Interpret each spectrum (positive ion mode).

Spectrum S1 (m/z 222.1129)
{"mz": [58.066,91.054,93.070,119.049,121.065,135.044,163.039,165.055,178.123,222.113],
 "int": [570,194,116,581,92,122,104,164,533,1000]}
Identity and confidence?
The ion is C12H16NO3+. Estimated probability 1.00. Retention time: 3.7 min.
Fragment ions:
- 58.066 = C3H8N+ loss of C9H8O3
- 91.054 = C7H7+ loss of C5H9NO3
- 93.070 = C7H9+ loss of C5H7NO3
- 119.049 = C8H7O+ loss of C4H9NO2
- 121.065 = C8H9O+ loss of C4H7NO2
- 135.044 = C8H7O2+ loss of C4H9NO
- 163.039 = C9H7O3+ loss of C3H9N
- 165.055 = C9H9O3+ loss of C3H7N
- 178.123 = C11H16NO+ loss of CO2
- 222.113 = C12H16NO3+ precursor

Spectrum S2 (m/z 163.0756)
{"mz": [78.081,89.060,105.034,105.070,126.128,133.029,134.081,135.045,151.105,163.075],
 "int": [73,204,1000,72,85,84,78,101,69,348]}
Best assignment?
Ion C10H11O2+, likely [M+H]+ of C10H10O2; structure open. Estimated probability 0.92. Retention time: 3.7 min.
Chance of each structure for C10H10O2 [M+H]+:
- 28% CC=Cc1ccc(OC)c2c1O2
- 24% Benzoylacetone, CC(=O)CC(=O)c1ccccc1
- 8% 1-hexa-1,3,5-triynoxybutan-2-ol, C#CC#CC#COCC(O)CC
- 7% Allyl benzoate, C=CCOC(=O)c1ccccc1
- 33% not listed
Fragment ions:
- 105.034 = C7H5O+ loss of C3H6O
- 105.070 = C8H9+ loss of C2H2O2
- 133.029 = C8H5O2+ loss of C2H6
- 135.045 = C8H7O2+ loss of C2H4
- 163.075 = C10H11O2+ precursor

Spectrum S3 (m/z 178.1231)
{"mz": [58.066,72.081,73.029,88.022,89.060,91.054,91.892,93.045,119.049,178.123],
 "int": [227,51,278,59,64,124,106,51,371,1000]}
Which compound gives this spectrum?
The ion is C11H16NO+. Estimated probability 1.00. Retention time: 3.7 min.
Chance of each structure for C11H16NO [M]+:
- 26% trimethyl(phenacyl)azanium, C[N+](C)(C)CC(=O)c1ccccc1
- 20% (2-formylphenyl)methyl-trimethylazanium, C[N+](C)(C)Cc1ccccc1C=O
- 13% (3-formylphenyl)methyl-trimethylazanium, C[N+](C)(C)Cc1cccc(C=O)c1
- 12% [(E)-2-(4-hydroxyphenyl)ethenyl]-trimethylazanium, C[N+](C)(C)C=Cc1ccc(O)cc1
- 5% (4-formylphenyl)methyl-trimethylazanium, C[N+](C)(C)Cc1ccc(C=O)cc1
- 24% not listed
Fragment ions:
- 58.066 = C3H8N+ loss of C8H8O
- 72.081 = C4H10N+ loss of C7H6O
- 91.054 = C7H7+ loss of C4H9NO
- 119.049 = C8H7O+ loss of C3H9N
- 178.123 = C11H16NO+ precursor

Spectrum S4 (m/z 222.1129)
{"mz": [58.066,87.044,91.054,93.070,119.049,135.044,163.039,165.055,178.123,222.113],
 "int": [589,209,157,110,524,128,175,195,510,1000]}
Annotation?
The ion is C12H16NO3+. Estimated probability 1.00. Retention time: 3.8 min.
Fragment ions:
- 58.066 = C3H8N+ loss of C9H8O3
- 87.044 = C4H7O2+ loss of C8H9NO
- 91.054 = C7H7+ loss of C5H9NO3
- 93.070 = C7H9+ loss of C5H7NO3
- 119.049 = C8H7O+ loss of C4H9NO2
- 135.044 = C8H7O2+ loss of C4H9NO
- 163.039 = C9H7O3+ loss of C3H9N
- 165.055 = C9H9O3+ loss of C3H7N
- 178.123 = C11H16NO+ loss of CO2
- 222.113 = C12H16NO3+ precursor

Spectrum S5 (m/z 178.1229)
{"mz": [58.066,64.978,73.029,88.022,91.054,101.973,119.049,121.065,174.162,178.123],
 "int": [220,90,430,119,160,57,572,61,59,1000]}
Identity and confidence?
The ion is C11H16NO+. Estimated probability 1.00. Retention time: 3.9 min.
Chance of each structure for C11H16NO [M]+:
- 22% trimethyl(phenacyl)azanium, C[N+](C)(C)CC(=O)c1ccccc1
- 14% (2-formylphenyl)methyl-trimethylazanium, C[N+](C)(C)Cc1ccccc1C=O
- 10% (3-formylphenyl)methyl-trimethylazanium, C[N+](C)(C)Cc1cccc(C=O)c1
- 3% (4-formylphenyl)methyl-trimethylazanium, C[N+](C)(C)Cc1ccc(C=O)cc1
- 51% not listed
Fragment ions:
- 58.066 = C3H8N+ loss of C8H8O
- 91.054 = C7H7+ loss of C4H9NO
- 119.049 = C8H7O+ loss of C3H9N
- 121.065 = C8H9O+ loss of C3H7N
- 178.123 = C11H16NO+ precursor

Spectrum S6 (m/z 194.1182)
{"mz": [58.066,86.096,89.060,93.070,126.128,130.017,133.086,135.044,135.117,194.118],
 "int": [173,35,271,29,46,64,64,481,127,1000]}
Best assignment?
The ion is C11H16NO2+. Estimated probability 0.99. Retention time: 3.9 min.
Chance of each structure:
- 22% (3-carboxyphenyl)methyl-trimethylazanium, C[N+](C)(C)Cc1cccc(C(=O)O)c1 as [M]+
- 17% (4-carboxyphenyl)methyl-trimethylazanium, C[N+](C)(C)Cc1ccc(C(=O)O)cc1 as [M]+
- 11% 1,3-Benzodioxolylbutanamine, CCC(N)Cc1ccc2c(c1)OCO2 as [M+H]+
- 3% C[N+](C)(C)CC(=O)c1ccc(O)cc1 as [M]+ (in silico)
- 47% not listed
Fragment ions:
- 58.066 = C3H8N+ loss of C8H8O2
- 86.096 = C5H12N+ loss of C6H4O2
- 93.070 = C7H9+ loss of C4H7NO2
- 135.044 = C8H7O2+ loss of C3H9N
- 135.117 = C10H15+ loss of CHNO2
- 194.118 = C11H16NO2+ precursor

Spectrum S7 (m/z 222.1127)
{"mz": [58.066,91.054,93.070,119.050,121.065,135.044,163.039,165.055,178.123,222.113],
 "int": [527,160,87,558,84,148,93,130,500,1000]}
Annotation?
The ion is C12H16NO3+. Estimated probability 1.00. Retention time: 4.0 min.
Fragment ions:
- 58.066 = C3H8N+ loss of C9H8O3
- 91.054 = C7H7+ loss of C5H9NO3
- 93.070 = C7H9+ loss of C5H7NO3
- 119.050 = C8H7O+ loss of C4H9NO2
- 121.065 = C8H9O+ loss of C4H7NO2
- 135.044 = C8H7O2+ loss of C4H9NO
- 163.039 = C9H7O3+ loss of C3H9N
- 165.055 = C9H9O3+ loss of C3H7N
- 178.123 = C11H16NO+ loss of CO2
- 222.113 = C12H16NO3+ precursor

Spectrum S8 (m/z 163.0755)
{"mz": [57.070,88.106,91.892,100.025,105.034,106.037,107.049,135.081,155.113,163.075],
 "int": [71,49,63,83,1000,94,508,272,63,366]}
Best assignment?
The ion is C10H11O2+. Estimated probability 1.00. Retention time: 4.0 min.
Chance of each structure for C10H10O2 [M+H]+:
- 40% Allyl benzoate, C=CCOC(=O)c1ccccc1
- 11% 1-phenylbutane-1,2-dione, CCC(=O)C(=O)c1ccccc1
- 49% not listed
Fragment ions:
- 105.034 = C7H5O+ loss of C3H6O
- 107.049 = C7H7O+ loss of C3H4O
- 135.081 = C9H11O+ loss of CO
- 163.075 = C10H11O2+ precursor

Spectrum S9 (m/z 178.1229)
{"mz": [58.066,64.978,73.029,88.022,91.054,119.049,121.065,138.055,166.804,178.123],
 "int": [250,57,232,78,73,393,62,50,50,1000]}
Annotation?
The ion is C11H16NO+. Estimated probability 1.00. Retention time: 4.1 min.
Chance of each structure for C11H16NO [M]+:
- 26% trimethyl(phenacyl)azanium, C[N+](C)(C)CC(=O)c1ccccc1
- 20% (2-formylphenyl)methyl-trimethylazanium, C[N+](C)(C)Cc1ccccc1C=O
- 13% (3-formylphenyl)methyl-trimethylazanium, C[N+](C)(C)Cc1cccc(C=O)c1
- 12% [(E)-2-(4-hydroxyphenyl)ethenyl]-trimethylazanium, C[N+](C)(C)C=Cc1ccc(O)cc1
- 5% (4-formylphenyl)methyl-trimethylazanium, C[N+](C)(C)Cc1ccc(C=O)cc1
- 24% not listed
Fragment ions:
- 58.066 = C3H8N+ loss of C8H8O
- 91.054 = C7H7+ loss of C4H9NO
- 119.049 = C8H7O+ loss of C3H9N
- 121.065 = C8H9O+ loss of C3H7N
- 178.123 = C11H16NO+ precursor

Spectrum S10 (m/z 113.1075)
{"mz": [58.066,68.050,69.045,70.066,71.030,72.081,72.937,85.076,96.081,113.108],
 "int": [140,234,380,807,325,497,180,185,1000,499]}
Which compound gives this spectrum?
The ion is C6H13N2+. Estimated probability 1.00. Retention time: 4.1 min.
Fragment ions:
- 58.066 = C3H8N+ loss of C3H5N
- 68.050 = C4H6N+ loss of C2H7N
- 69.045 = C3H5N2+ loss of C3H8
- 70.066 = C4H8N+ loss of C2H5N
- 72.081 = C4H10N+ loss of C2H3N
- 85.076 = C4H9N2+ loss of C2H4
- 96.081 = C6H10N+ loss of NH3
- 113.108 = C6H13N2+ precursor

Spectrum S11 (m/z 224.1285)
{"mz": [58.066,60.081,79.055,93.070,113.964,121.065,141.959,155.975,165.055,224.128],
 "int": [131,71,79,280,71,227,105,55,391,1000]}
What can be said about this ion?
The ion is C12H18NO3+. Estimated probability 1.00. Retention time: 4.2 min.
Fragment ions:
- 58.066 = C3H8N+ loss of C9H10O3
- 60.081 = C3H10N+ loss of C9H8O3
- 79.055 = C6H7+ loss of C6H11NO3
- 93.070 = C7H9+ loss of C5H9NO3
- 121.065 = C8H9O+ loss of C4H9NO2
- 165.055 = C9H9O3+ loss of C3H9N
- 224.128 = C12H18NO3+ precursor

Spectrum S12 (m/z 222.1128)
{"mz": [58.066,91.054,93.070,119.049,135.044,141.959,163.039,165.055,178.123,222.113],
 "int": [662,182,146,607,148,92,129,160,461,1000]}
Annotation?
The ion is C12H16NO3+. Estimated probability 1.00. Retention time: 4.2 min.
Fragment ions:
- 58.066 = C3H8N+ loss of C9H8O3
- 91.054 = C7H7+ loss of C5H9NO3
- 93.070 = C7H9+ loss of C5H7NO3
- 119.049 = C8H7O+ loss of C4H9NO2
- 135.044 = C8H7O2+ loss of C4H9NO
- 163.039 = C9H7O3+ loss of C3H9N
- 165.055 = C9H9O3+ loss of C3H7N
- 178.123 = C11H16NO+ loss of CO2
- 222.113 = C12H16NO3+ precursor

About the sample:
Organism: Homo sapiens
Instrument: Q Exactive
Material: serum
Dataset: U19 T1000 Serum Untargeted Metabolomics
Keywords: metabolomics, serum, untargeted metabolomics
